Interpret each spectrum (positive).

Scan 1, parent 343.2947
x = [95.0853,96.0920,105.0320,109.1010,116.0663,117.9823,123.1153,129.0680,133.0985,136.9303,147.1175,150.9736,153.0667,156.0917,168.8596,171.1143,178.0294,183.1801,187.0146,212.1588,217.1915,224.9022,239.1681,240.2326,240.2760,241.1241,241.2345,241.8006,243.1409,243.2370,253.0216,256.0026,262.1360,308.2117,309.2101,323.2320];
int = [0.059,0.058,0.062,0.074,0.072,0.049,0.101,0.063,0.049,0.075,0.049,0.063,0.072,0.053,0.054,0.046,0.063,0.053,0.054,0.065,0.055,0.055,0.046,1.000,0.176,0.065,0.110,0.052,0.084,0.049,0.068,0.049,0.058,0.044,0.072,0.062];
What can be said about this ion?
Composition C19H39N2O3+; not identified further. Class: Carboxylic acids and derivatives. Confidence 0.99. Eluted at 5.5 min.
Peak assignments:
- 95.0853: C7H11+
- 109.1010: C8H13+
- 147.1175: C11H15+
- 217.1915: C11H25N2O2+
- 240.2326: C15H30NO+

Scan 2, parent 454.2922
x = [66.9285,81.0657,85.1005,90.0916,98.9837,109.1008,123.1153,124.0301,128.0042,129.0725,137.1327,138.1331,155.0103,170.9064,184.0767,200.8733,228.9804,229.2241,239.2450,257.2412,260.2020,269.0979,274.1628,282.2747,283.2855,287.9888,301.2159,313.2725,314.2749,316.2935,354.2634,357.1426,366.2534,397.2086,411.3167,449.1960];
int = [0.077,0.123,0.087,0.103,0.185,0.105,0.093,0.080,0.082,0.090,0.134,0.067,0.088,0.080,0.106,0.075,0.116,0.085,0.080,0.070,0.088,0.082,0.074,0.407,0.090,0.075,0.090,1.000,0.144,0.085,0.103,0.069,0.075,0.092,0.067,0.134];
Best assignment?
Composition C21H45NO7P+; not identified further. Class: Glycerophospholipids. Confidence 0.99. Eluted at 6.7 min.
Peak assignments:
- 85.1005: C6H13+
- 90.0916: C4H12NO+
- 98.9837: H4O4P+
- 109.1008: C8H13+
- 137.1327: C10H17+
- 155.0103: C3H8O5P+
- 184.0767: C12H10NO+
- 301.2159: C20H29O2+
- 313.2725: C19H37O3+
- 354.2634: C20H36NO4+

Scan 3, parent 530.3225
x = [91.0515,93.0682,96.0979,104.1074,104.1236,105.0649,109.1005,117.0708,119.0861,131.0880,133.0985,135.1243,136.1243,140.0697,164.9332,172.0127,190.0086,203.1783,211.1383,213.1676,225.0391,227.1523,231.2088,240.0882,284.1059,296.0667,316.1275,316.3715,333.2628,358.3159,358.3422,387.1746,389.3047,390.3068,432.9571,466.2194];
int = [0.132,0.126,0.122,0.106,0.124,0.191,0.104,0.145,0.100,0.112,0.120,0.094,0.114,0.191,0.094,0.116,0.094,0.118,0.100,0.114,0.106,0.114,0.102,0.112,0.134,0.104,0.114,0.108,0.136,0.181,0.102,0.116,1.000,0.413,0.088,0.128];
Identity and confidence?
Level 3: LPE 22:4 | C27H48NO7P | [M+H]+. Eluted at 7.0 min.
Peak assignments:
- 109.1005: C8H13+
- 117.0708: C9H9+
- 119.0861: C9H11+
- 140.0697: C7H10NO2+
- 203.1783: C15H23+
- 389.3047: C25H41O3+

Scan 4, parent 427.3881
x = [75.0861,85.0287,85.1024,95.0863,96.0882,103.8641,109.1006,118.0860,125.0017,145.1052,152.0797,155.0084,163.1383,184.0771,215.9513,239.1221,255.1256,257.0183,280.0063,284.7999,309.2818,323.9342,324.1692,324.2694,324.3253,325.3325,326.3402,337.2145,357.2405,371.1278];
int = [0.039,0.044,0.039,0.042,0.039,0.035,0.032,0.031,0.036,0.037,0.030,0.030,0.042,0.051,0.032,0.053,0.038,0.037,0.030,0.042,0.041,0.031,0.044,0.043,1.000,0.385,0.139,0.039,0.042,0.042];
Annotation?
C25H51N2O3+; most likely C25H50N2O3 as [M+H]+. No structure assigned. Class: Carboxylic acids and derivatives. Confidence 0.94. Eluted at 7.4 min.
Chance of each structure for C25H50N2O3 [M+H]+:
- carboxymethyl-dimethyl-[3-(octadecanoylamino)propyl]azanium, CCCCCCCCCCCCCCCCCC(=O)NCCC[N+](C)(C)CC(=O)[O-] (0.38)
- CC(C)CCCCCCCCCCCCCCC(=O)NCCC[N+](C)(C)CC(=O)[O-] (0.06)
- none of these (0.56)
Peak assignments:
- 85.0287: C4H5O2+
- 95.0863: C7H11+
- 324.3253: C21H42NO+
- 326.3402: C21H44NO+

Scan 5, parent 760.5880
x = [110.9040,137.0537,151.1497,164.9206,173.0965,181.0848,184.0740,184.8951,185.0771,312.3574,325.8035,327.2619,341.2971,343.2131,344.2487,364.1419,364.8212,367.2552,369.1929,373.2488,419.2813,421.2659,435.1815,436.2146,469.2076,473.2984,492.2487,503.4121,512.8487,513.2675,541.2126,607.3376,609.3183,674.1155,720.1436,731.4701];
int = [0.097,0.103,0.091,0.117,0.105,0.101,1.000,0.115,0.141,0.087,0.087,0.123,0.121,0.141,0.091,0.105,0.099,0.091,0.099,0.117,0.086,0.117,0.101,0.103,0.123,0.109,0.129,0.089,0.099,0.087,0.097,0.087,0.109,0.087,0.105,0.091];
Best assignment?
phosphatidylcholine; PC 34:1; C42H82NO8P; [M+H]+. Eluted at 8.3 min.
Peak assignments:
- 173.0965: C12H13O+
- 181.0848: C10H13O3+
- 184.0740: C5H15NO4P+
- 373.2488: C20H38O4P+

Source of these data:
Organism: Mus musculus
Acquired on: maXis
This injection: sex: female; method: extraction ethanol-water (9:1); C18 positive ESI; extract: ethanol-water (9:1); genotype: germ free; health: healthy
Project: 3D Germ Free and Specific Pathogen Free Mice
